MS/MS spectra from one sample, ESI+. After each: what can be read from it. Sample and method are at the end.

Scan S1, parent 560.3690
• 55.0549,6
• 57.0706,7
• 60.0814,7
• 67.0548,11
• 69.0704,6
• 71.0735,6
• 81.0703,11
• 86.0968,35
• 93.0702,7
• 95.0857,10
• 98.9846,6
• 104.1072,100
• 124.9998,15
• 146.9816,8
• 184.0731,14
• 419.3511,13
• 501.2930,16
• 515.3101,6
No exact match. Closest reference: LPC 16:0 ([M+Na]+ 518.3217), shifted by +42.0470 (+C3H6). (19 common, 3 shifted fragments) Ion C27H56NNaO7P+, neutral C27H56NO7P. The link is tentative. Elutes at 3.2 min.

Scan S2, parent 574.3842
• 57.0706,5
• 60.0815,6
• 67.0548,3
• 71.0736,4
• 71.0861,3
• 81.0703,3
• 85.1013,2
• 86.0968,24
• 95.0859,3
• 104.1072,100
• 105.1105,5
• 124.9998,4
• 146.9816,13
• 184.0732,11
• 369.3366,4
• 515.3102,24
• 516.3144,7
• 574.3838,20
Likely formula C28H58NO7P ([M+Na]+, ion C28H58NNaO7P+). Likely class: Glycerophospholipids. Estimated probability 0.98. Elutes at 3.2 min.

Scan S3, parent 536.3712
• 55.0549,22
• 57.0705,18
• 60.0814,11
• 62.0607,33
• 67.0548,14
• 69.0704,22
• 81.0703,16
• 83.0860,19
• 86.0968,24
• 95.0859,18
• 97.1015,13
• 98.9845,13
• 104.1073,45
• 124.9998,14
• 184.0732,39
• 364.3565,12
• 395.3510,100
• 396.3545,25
Ion formula C27H55NO7P+; adduct and structure open. Likely class: Glycerophospholipids. Estimated probability 1.00. Elutes at 3.2 min.

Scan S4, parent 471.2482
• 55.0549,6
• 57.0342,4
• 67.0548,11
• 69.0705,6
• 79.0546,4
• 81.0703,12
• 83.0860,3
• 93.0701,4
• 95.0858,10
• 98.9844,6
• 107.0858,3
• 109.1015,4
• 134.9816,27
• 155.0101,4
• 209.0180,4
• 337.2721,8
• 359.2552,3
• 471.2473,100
Likely formula C22H41O7P ([M+Na]+, ion C22H41NaO7P+). Likely class: Glycerophospholipids. Estimated probability 0.92. Elutes at 3.3 min.
Possible structures for C22H41O7P [M+Na]+ (probability): CCCCCC=CCC=CCCCCCCCC(=O)OCC(O)COP(=O)(O)OC 0.43; CCCCCC=CCC=CCCCCCCCC(=O)OC(CO)COP(=O)(O)OC (in silico) 0.05; none of these 0.52

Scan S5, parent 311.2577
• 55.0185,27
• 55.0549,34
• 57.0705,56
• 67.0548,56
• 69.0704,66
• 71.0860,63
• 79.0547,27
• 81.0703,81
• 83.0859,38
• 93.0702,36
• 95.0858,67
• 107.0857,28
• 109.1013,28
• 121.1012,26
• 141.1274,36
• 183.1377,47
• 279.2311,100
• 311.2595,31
Fragments: 279.2311 C18H31O2+, 95.0858 C7H11+, 81.0703 C6H9+, 71.0860 C5H11+, 69.0704 C5H9+, 57.0705 C4H9+. Ion formula C19H35O3+; adduct and structure open. Likely class: Fatty Acyls. Estimated probability 1.00. Elutes at 3.3 min.

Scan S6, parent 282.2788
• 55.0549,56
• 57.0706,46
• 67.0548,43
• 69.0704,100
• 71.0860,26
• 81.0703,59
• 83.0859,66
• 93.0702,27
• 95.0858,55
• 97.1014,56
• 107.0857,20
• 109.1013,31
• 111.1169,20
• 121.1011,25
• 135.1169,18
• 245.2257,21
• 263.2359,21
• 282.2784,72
Ion formula C18H36NO+; adduct and structure open. May be an in-source fragment. Estimated probability 1.00. Elutes at 3.3 min.

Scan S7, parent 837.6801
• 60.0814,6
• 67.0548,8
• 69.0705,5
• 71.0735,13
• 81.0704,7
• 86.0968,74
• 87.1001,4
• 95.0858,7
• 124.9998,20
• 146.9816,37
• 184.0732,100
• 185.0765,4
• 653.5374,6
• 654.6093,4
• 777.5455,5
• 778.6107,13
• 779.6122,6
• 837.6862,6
Ion formula C47H95N2NaO6P+; adduct and structure open. This ion alone may not settle the call. Estimated probability 0.94. Elutes at 3.3 min.

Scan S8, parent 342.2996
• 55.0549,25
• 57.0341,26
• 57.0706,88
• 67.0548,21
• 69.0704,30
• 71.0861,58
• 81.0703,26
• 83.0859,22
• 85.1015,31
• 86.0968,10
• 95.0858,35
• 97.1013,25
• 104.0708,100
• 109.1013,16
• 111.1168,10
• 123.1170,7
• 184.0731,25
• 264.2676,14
Likely formula C20H39NO3 ([M+H]+, ion C20H40NO3+). Estimated probability 0.71. Elutes at 3.3 min.

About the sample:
Organism: Mus musculus
Instrument: Q Exactive Plus
Run details: time: 10 days of treatment; health: uninfected; material: large intestine tissue; treatment: none (uninfected); intestine segment position: A
Study: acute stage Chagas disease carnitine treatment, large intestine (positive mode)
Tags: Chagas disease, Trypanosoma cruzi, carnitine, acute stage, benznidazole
